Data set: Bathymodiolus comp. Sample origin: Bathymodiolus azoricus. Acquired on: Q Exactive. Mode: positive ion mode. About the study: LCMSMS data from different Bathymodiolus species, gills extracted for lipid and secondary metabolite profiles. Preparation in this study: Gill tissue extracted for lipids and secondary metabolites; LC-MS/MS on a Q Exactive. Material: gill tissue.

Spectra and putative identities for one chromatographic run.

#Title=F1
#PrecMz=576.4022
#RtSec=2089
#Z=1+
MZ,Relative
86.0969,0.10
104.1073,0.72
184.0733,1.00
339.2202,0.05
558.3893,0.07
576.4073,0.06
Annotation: Lipid: LPC 22:2 (C30H58NO7P, [M+H]+). Double-bond position and branching are not determined.
Peak formulas, by exact mass: 576.4073 = C30H59NO7P+ precursor; 184.0733 = C5H15NO4P+; 104.1073 = C5H14NO+; 86.0969 = C5H12N+

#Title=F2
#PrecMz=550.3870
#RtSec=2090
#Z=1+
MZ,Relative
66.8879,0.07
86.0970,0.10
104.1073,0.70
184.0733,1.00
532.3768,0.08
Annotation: [M+H]+ of LPC 20:1, C28H56NO7P (rule-based lipid annotation). The chain is known only by its carbons and double bonds.
Peak formulas, by exact mass: 532.3768 = C28H55NO6P+ (H2O lost); 184.0733 = C5H15NO4P+; 104.1073 = C5H14NO+; 86.0970 = C5H12N+

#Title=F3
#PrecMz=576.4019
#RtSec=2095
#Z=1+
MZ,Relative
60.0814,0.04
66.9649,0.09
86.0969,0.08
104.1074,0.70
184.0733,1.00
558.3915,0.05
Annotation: Level 3: LPC 22:2 | C30H58NO7P | [M+H]+.
Peak formulas, by exact mass: 558.3915 = C30H57NO6P+ (H2O lost); 184.0733 = C5H15NO4P+; 104.1074 = C5H14NO+; 86.0969 = C5H12N+; 60.0814 = C3H10N+

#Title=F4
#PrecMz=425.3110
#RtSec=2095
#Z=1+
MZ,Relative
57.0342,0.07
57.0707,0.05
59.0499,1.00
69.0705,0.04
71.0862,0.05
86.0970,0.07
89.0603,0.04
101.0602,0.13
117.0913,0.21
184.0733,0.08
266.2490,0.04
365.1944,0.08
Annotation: Level 3: C21H44O8 | [M+H]+ | PPG (7) or isomer | CC(O)COC(C)COC(C)COC(C)COC(C)COC(C)COC(C)CO.
Peak formulas, by exact mass: 117.0913 = C6H13O2+; 89.0603 = C4H9O2+; 59.0499 = C3H7O+; 57.0342 = C3H5O+

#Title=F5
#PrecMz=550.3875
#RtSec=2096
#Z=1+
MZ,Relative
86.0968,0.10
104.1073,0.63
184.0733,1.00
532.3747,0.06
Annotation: LPC 20:1, C28H56NO7P, [M+H]+; lysophosphatidylcholine by its class-specific fragments. The chain is known only by its carbons and double bonds.
Peak formulas, by exact mass: 184.0733 = C5H15NO4P+; 104.1073 = C5H14NO+; 86.0968 = C5H12N+

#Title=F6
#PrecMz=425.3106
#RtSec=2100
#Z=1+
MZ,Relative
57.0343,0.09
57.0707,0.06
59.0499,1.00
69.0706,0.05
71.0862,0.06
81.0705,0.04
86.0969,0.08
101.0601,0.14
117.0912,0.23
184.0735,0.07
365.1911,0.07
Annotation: Formula C21H44O8, ion [M+H]+. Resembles PPG (7) (CC(O)COC(C)COC(C)COC(C)COC(C)COC(C)COC(C)CO) but not peak for peak; possibly an isomer.
Peak formulas, by exact mass: 117.0912 = C6H13O2+; 59.0499 = C3H7O+; 57.0343 = C3H5O+

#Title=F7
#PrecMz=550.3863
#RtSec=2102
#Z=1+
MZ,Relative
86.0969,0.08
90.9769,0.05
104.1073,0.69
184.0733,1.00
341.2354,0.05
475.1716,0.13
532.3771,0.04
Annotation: Lipid: LPC 20:1 (C28H56NO7P, [M+H]+).
Peak formulas, by exact mass: 532.3771 = C28H55NO6P+ (H2O lost); 184.0733 = C5H15NO4P+; 104.1073 = C5H14NO+; 86.0969 = C5H12N+

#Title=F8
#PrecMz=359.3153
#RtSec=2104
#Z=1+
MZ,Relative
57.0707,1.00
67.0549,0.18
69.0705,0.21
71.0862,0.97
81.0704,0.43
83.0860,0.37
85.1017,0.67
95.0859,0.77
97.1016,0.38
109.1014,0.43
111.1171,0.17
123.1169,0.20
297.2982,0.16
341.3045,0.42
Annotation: Lipid MG 18:0 (C21H42O4, [M+H]+), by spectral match.
Peak formulas, by exact mass: 123.1169 = C9H15+; 111.1171 = C8H15+; 109.1014 = C8H13+; 97.1016 = C7H13+; 95.0859 = C7H11+; 85.1017 = C6H13+; 83.0860 = C6H11+; 81.0704 = C6H9+; 71.0862 = C5H11+; 69.0705 = C5H9+; 67.0549 = C5H7+; 57.0707 = C4H9+

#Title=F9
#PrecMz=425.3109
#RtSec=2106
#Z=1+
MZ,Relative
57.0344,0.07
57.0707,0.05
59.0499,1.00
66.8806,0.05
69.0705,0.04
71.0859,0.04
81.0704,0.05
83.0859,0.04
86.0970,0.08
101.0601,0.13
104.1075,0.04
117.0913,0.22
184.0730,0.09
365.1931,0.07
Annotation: C21H44O8, [M+H]+: PPG (7) or an isomer (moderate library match). CC(O)COC(C)COC(C)COC(C)COC(C)COC(C)COC(C)CO.
Peak formulas, by exact mass: 117.0913 = C6H13O2+; 59.0499 = C3H7O+; 57.0344 = C3H5O+

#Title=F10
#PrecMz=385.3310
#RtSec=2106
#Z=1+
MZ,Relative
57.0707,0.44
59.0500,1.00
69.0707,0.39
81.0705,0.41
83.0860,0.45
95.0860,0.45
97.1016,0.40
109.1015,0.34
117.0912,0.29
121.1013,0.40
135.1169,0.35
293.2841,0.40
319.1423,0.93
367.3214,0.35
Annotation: [M+H]+ of MG 20:1, C23H44O4.
Peak formulas, by exact mass: 367.3214 = C23H43O3+ (H2O lost); 293.2841 = C20H37O+ (C3H8O3 lost); 135.1169 = C10H15+; 121.1013 = C9H13+; 117.0912 = C6H13O2+; 109.1015 = C8H13+; 97.1016 = C7H13+; 95.0860 = C7H11+; 83.0860 = C6H11+; 81.0705 = C6H9+; 69.0707 = C5H9+; 59.0500 = C3H7O+; 57.0707 = C4H9+

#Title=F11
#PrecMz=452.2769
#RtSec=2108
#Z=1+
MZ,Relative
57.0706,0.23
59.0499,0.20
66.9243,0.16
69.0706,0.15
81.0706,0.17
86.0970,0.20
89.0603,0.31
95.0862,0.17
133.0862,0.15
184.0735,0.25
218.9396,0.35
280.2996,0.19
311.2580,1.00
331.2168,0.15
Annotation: The ion is C21H43NO7P+.
Peak formulas, by exact mass: 311.2580 = C19H35O3+ (C2H8NO4P lost); 280.2996 = C19H38N+ (C2H5O7P lost); 184.0735 = C5H15NO4P+; 133.0862 = C6H13O3+; 95.0862 = C7H11+; 89.0603 = C4H9O2+; 86.0970 = C5H12N+; 81.0706 = C6H9+; 69.0706 = C5H9+; 59.0499 = C3H7O+; 57.0706 = C4H9+

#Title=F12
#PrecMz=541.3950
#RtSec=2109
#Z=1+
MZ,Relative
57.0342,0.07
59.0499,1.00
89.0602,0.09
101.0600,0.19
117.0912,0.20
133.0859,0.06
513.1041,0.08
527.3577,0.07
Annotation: Level 3: C27H56O10 | [M+H]+ | PPG (9) or isomer | CC(O)COC(C)COC(C)COC(C)COC(C)COC(C)COC(C)COC(C)COC(C)CO.
Peak formulas, by exact mass: 117.0912 = C6H13O2+; 59.0499 = C3H7O+; 57.0342 = C3H5O+

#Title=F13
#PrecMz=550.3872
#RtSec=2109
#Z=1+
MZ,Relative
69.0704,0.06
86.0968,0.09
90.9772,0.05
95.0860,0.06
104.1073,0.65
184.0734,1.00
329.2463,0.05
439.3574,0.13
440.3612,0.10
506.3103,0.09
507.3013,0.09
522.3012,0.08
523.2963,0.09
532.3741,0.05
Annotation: lysophosphatidylcholine; LPC 20:1; C28H56NO7P; [M+H]+. The chain is known only by its carbons and double bonds.
Peak formulas, by exact mass: 439.3574 = C23H52O5P+ (C5H5NO2 lost); 184.0734 = C5H15NO4P+; 104.1073 = C5H14NO+; 95.0860 = C7H11+; 86.0968 = C5H12N+; 69.0704 = C5H9+

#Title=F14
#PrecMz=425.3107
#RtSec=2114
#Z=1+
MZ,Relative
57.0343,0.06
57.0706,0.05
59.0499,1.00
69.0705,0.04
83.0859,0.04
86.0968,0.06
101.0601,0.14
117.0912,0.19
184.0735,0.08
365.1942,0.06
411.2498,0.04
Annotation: Level 3: C21H44O8 | [M+H]+ | PPG (7) or isomer | C(C)(COC(C)COC(C)COC(C)COC(C)CO)OCC(C)OCC(C)O.
Peak formulas, by exact mass: 117.0912 = C6H13O2+; 59.0499 = C3H7O+; 57.0343 = C3H5O+

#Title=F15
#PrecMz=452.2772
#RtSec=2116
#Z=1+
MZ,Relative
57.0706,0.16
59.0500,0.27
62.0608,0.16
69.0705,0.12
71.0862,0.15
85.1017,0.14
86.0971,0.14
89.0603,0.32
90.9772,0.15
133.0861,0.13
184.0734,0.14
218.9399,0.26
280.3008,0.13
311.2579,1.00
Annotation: The ion is C21H43NO7P+.
Peak formulas, by exact mass: 311.2579 = C19H35O3+ (C2H8NO4P lost); 280.3008 = C19H38N+ (C2H5O7P lost); 184.0734 = C5H15NO4P+; 133.0861 = C6H13O3+; 89.0603 = C4H9O2+; 86.0971 = C5H12N+; 85.1017 = C6H13+; 71.0862 = C5H11+; 69.0705 = C5H9+; 62.0608 = C2H8NO+; 59.0500 = C3H7O+; 57.0706 = C4H9+

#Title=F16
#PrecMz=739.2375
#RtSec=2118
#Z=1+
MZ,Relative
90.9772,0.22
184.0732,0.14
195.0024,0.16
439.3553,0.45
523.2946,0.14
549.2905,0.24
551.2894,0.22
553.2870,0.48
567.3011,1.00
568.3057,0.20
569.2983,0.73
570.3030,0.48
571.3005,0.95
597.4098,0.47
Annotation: Not annotated.

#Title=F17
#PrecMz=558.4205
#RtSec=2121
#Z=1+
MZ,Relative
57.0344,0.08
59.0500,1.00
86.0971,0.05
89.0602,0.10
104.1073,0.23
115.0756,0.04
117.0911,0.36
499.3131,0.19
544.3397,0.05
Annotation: The ion is C27H60NO10+.
Peak formulas, by exact mass: 117.0911 = C6H13O2+; 115.0756 = C6H11O2+; 89.0602 = C4H9O2+; 59.0500 = C3H7O+; 57.0344 = C3H5O+

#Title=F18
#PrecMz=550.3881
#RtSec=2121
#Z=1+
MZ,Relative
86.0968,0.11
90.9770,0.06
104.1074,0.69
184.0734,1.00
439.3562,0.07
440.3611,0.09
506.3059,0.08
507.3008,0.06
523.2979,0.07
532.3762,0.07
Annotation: Fragments are those of a lysophosphatidylcholine. Mass fits LPC 20:1, C28H56NO7P, as [M+H]+.
Peak formulas, by exact mass: 532.3762 = C28H55NO6P+ (H2O lost); 439.3562 = C23H52O5P+ (C5H5NO2 lost); 184.0734 = C5H15NO4P+; 104.1074 = C5H14NO+; 86.0968 = C5H12N+

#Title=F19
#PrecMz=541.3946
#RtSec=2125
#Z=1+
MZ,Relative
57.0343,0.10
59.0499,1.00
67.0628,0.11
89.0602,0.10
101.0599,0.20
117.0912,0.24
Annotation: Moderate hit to PPG (9), CC(O)COC(C)COC(C)COC(C)COC(C)COC(C)COC(C)COC(C)COC(C)CO; C27H56O10 as [M+H]+. The formula is firmer than the structure.
Peak formulas, by exact mass: 117.0912 = C6H13O2+; 59.0499 = C3H7O+; 57.0343 = C3H5O+

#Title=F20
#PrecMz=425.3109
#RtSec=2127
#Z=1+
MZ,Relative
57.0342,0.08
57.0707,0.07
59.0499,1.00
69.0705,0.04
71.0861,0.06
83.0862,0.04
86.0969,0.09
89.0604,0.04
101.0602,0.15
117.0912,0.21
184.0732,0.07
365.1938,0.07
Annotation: [M+H]+ of C21H44O8. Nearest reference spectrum PPG (7), CC(O)COC(C)COC(C)COC(C)COC(C)COC(C)COC(C)CO; the fit is partial, so an isomer is as likely.
Peak formulas, by exact mass: 117.0912 = C6H13O2+; 89.0604 = C4H9O2+; 59.0499 = C3H7O+; 57.0342 = C3H5O+
